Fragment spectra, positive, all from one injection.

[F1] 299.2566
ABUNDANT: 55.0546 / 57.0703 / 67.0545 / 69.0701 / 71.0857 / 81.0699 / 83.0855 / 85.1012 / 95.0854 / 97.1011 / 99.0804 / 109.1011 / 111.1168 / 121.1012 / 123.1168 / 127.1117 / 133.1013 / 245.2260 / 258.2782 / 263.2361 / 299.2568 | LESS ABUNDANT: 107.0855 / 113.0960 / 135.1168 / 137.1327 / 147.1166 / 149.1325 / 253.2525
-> The ion is C18H35O3+. Retention 323 s.
Fragment ions: 55.0546 C4H7+; 57.0703 C4H9+; 67.0545 C5H7+; 69.0701 C5H9+; 71.0857 C5H11+; 81.0699 C6H9+; 83.0855 C6H11+; 85.1012 C6H13+; 95.0854 C7H11+; 97.1011 C7H13+; 99.0804 C6H11O+; 107.0855 C8H11+; 109.1011 C8H13+; 111.1168 C8H15+; 113.0960 C7H13O+; 121.1012 C9H13+; 123.1168 C9H15+; 127.1117 C8H15O+; 133.1013 C10H13+; 135.1168 C10H15+; 137.1327 C10H17+; 147.1166 C11H15+; 149.1325 C11H17+; 245.2260 C18H29+ (3 H2O lost); 253.2525 C17H33O+ (CH2O2 lost); 263.2361 C18H31O+ (2 H2O lost); 299.2568 C18H35O3+ (precursor)

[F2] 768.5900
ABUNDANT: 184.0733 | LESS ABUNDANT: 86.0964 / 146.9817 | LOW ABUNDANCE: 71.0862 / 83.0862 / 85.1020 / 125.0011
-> The ion is C44H83NO7P+. Likely class: Glycerophospholipids. Retention 398 s.
Fragment ions: 86.0964 C5H12N+; 184.0733 C5H15NO4P+

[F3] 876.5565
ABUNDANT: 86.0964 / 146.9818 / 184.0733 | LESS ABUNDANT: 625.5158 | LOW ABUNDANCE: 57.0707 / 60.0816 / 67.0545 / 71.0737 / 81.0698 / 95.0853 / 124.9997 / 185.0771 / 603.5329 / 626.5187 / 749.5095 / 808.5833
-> Unknown. Retention 390 s.

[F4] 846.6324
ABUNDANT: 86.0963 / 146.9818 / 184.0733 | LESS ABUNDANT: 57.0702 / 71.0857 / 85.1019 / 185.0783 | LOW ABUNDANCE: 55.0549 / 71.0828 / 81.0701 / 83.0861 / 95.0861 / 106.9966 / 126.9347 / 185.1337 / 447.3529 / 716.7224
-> The ion is C48H90NNaO7P+. Likely class: Glycerophospholipids. Another ion of the same compound would help confirm this. Retention 410 s.
Fragment ions: 57.0702 C4H9+; 71.0857 C5H11+; 85.1019 C6H13+; 86.0963 C5H12N+; 146.9818 C2H5NaO4P+

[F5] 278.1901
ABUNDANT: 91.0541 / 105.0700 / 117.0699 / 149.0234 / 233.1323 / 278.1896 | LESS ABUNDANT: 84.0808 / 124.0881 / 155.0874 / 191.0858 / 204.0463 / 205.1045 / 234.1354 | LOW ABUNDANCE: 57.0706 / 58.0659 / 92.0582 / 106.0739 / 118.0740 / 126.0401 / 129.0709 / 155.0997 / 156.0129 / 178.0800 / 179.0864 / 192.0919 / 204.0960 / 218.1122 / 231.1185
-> The ion is C20H24N+. Likely class: Dibenzocycloheptenes. Retention 359 s.
Fragment ions: 58.0659 C3H8N+; 84.0808 C5H10N+; 91.0541 C7H7+; 105.0700 C8H9+; 117.0699 C9H9+; 191.0858 C15H11+ (C5H13N lost); 233.1323 C18H17+ (C2H7N lost); 278.1896 C20H24N+ (precursor)

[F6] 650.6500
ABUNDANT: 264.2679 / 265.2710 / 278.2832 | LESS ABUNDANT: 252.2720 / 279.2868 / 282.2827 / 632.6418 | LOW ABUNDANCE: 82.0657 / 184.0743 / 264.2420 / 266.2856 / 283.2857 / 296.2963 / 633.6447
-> Ion C42H84NO3+, likely [M+H]+ of C42H83NO3; structure open. Likely class: Sphingolipids. Retention 415 s.
Fragment ions: 264.2679 C18H34N+; 278.2832 C19H36N+

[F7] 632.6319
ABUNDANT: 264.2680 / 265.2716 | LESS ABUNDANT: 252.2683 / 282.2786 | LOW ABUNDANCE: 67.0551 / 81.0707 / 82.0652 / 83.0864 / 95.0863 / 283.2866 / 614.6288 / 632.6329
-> Cer 18:1;O2/24:0, C42H83NO3, [M+H-H2O]+; ceramide by its class-specific fragments. Retention 442 s.
Fragment ions: 82.0652 C5H8N+; 252.2683 C17H34N+; 264.2680 C18H34N+; 282.2786 C18H36NO+; 632.6329 C42H82NO2+ (precursor)

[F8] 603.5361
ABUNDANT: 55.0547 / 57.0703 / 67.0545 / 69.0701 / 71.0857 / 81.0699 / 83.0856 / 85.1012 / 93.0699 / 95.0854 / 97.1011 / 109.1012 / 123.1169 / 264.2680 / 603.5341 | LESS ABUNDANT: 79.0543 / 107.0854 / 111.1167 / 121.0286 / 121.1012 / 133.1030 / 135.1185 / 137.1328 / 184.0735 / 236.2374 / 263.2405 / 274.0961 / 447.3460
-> Ion C39H71O4+, likely [M+H-H2O]+ of C39H72O5; structure open. Likely class: Glycerolipids. Retention 464 s.
Fragment ions: 55.0547 C4H7+; 57.0703 C4H9+; 67.0545 C5H7+; 69.0701 C5H9+; 71.0857 C5H11+; 79.0543 C6H7+; 81.0699 C6H9+; 83.0856 C6H11+; 85.1012 C6H13+; 93.0699 C7H9+; 95.0854 C7H11+; 97.1011 C7H13+; 107.0854 C8H11+; 109.1012 C8H13+; 111.1167 C8H15+; 121.0286 C7H5O2+; 121.1012 C9H13+; 123.1169 C9H15+; 137.1328 C10H17+; 447.3460 C28H47O4+; 603.5341 C39H71O4+ (precursor)

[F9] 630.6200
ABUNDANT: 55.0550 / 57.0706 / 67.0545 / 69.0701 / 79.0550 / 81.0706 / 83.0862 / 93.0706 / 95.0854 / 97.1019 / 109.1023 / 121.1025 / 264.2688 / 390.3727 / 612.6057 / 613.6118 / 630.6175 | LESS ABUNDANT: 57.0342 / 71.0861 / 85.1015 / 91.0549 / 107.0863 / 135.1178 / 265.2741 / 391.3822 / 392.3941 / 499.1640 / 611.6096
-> Fragments are those of a ceramide. Mass fits Cer 18:1;O2/24:1, C42H81NO3, as [M+H-H2O]+. Retention 400 s.
Fragment ions: 55.0550 C4H7+; 57.0342 C3H5O+; 57.0706 C4H9+; 67.0545 C5H7+; 69.0701 C5H9+; 71.0861 C5H11+; 79.0550 C6H7+; 81.0706 C6H9+; 83.0862 C6H11+; 85.1015 C6H13+; 91.0549 C7H7+; 93.0706 C7H9+; 95.0854 C7H11+; 97.1019 C7H13+; 107.0863 C8H11+; 109.1023 C8H13+; 121.1025 C9H13+; 135.1178 C10H15+; 264.2688 C18H34N+; 390.3727 C26H48NO+; 612.6057 C42H78NO+ (H2O lost); 630.6175 C42H80NO2+ (precursor)

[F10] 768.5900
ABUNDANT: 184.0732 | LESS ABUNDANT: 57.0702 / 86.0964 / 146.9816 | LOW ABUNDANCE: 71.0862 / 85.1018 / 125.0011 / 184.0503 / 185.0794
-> The ion is C44H83NO7P+. Likely class: Glycerophospholipids. Retention 427 s.
Fragment ions: 57.0702 C4H9+; 71.0862 C5H11+; 86.0964 C5H12N+; 125.0011 C2H6O4P+; 184.0732 C5H15NO4P+

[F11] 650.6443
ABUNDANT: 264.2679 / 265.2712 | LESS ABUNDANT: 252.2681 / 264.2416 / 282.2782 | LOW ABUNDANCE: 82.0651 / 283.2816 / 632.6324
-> Head-group and chain ions give ceramide: Cer 18:1;O2/24:0, C42H83NO3, [M+H]+. Retention 443 s.
Fragment ions: 82.0651 C5H8N+; 252.2681 C17H34N+; 264.2679 C18H34N+; 282.2782 C18H36NO+

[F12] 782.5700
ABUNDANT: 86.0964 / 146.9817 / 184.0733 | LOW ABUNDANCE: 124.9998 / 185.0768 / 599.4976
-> The ion is C42H82NNaO8P+. Likely class: Glycerophospholipids. Retention 323 s.
Fragment ions: 86.0964 C5H12N+; 146.9817 C2H5NaO4P+

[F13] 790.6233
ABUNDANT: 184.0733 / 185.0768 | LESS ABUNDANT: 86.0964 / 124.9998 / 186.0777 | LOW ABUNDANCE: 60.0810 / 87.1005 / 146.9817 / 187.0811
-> The ion is C44H89NO8P+. Likely class: Glycerophospholipids. Retention 373 s.
Fragment ions: 86.0964 C5H12N+; 124.9998 C2H6O4P+; 184.0733 C5H15NO4P+

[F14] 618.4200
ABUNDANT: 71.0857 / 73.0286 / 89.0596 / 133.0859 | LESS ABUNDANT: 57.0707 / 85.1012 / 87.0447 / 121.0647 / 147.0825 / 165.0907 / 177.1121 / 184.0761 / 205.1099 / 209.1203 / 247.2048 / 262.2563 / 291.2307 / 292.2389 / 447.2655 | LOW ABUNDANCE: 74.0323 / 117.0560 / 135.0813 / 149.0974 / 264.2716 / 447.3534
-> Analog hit: Nonoxynol-9 | CCCCCCCCCc1ccc(OCCOCCOCCOCCOCCOCCOCCOCCOCCO)cc1 | [M+NH4]+ | delta -16.0313 | -CH4. 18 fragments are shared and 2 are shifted. Formula C32H56O10, [M+NH4]+. The link is tentative. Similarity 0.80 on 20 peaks. Retention 329 s.
Fragment ions: 57.0707 C4H9+; 71.0857 C5H11+; 73.0286 C3H5O2+; 85.1012 C6H13+; 87.0447 C4H7O2+; 89.0596 C4H9O2+; 117.0560 C5H9O3+; 121.0647 C8H9O+; 133.0859 C6H13O3+; 135.0813 C9H11O+; 149.0974 C10H13O+; 165.0907 C10H13O2+; 177.1121 C8H17O4+; 247.2048 C17H27O+; 291.2307 C19H31O2+

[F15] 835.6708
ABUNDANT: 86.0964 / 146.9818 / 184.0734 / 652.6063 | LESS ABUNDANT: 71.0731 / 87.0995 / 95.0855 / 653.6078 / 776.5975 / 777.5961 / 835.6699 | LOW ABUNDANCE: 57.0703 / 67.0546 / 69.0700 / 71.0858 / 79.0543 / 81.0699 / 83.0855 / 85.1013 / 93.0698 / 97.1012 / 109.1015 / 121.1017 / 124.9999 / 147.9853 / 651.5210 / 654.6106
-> Ion C47H93N2NaO6P+, likely [M+Na]+ of C47H93N2O6P; structure open. Likely class: Sphingolipids. Retention 461 s.
Fragment ions: 57.0703 C4H9+; 81.0699 C6H9+; 86.0964 C5H12N+; 95.0855 C7H11+; 146.9818 C2H5NaO4P+; 776.5975 C44H84NNaO6P+ (C3H9N lost); 835.6699 C47H93N2NaO6P+ (precursor)

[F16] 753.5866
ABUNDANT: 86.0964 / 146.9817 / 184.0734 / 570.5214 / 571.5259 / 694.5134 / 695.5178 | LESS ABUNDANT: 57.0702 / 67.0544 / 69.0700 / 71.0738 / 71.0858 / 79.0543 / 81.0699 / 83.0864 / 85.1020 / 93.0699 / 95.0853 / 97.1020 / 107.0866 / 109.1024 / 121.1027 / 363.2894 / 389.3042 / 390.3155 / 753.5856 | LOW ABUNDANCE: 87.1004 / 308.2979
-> Lipid SM 36:1;O2 (C41H83N2O6P, [M+Na]+); chains and positions are not fixed. Retention 321 s.
Fragment ions: 57.0702 C4H9+; 67.0544 C5H7+; 69.0700 C5H9+; 71.0858 C5H11+; 79.0543 C6H7+; 81.0699 C6H9+; 83.0864 C6H11+; 85.1020 C6H13+; 86.0964 C5H12N+; 93.0699 C7H9+; 95.0853 C7H11+; 97.1020 C7H13+; 107.0866 C8H11+; 109.1024 C8H13+; 121.1027 C9H13+; 694.5134 C38H74NNaO6P+ (C3H9N lost); 753.5856 C41H83N2NaO6P+ (precursor)

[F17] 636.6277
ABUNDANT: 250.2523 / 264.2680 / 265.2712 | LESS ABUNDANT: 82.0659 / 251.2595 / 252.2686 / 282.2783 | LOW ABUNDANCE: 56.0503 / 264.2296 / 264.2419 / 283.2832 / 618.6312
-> Head-group and chain ions give ceramide: Cer 18:1;O2/23:0, C41H81NO3, [M+H]+. Retention 358 s.
Fragment ions: 82.0659 C5H8N+; 250.2523 C17H32N+; 252.2686 C17H34N+; 264.2680 C18H34N+; 282.2783 C18H36NO+

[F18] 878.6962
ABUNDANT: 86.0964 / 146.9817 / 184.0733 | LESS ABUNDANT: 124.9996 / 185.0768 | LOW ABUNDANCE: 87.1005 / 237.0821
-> Lipid PC O-44:5 (C52H96NO7P, [M+H]+); chains and positions are not fixed. Retention 455 s.
Fragment ions: 86.0964 C5H12N+; 124.9996 C2H6O4P+; 184.0733 C5H15NO4P+

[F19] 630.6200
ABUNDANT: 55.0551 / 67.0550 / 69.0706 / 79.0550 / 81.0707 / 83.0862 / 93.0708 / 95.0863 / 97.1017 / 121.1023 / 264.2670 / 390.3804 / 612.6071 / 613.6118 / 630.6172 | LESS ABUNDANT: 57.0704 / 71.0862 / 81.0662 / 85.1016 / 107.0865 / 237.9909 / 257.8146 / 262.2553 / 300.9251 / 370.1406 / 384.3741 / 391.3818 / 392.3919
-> [M+H-H2O]+ of Cer 18:1;O2/24:1, C42H81NO3 (rule-based lipid annotation). Double-bond positions are not determined. Retention 379 s.
Fragment ions: 55.0551 C4H7+; 57.0704 C4H9+; 67.0550 C5H7+; 69.0706 C5H9+; 71.0862 C5H11+; 79.0550 C6H7+; 81.0707 C6H9+; 83.0862 C6H11+; 85.1016 C6H13+; 93.0708 C7H9+; 95.0863 C7H11+; 97.1017 C7H13+; 107.0865 C8H11+; 121.1023 C9H13+; 262.2553 C18H32N+; 264.2670 C18H34N+; 392.3919 C26H50NO+; 612.6071 C42H78NO+ (H2O lost); 630.6172 C42H80NO2+ (precursor)

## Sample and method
Acquired on: Q Exactive
Preparation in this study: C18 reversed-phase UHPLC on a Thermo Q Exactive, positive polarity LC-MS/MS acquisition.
Sample: run type: standard; method: C18 RP-UHPLC, positive mode, Q Exactive
Dataset: ONR HumanStudy
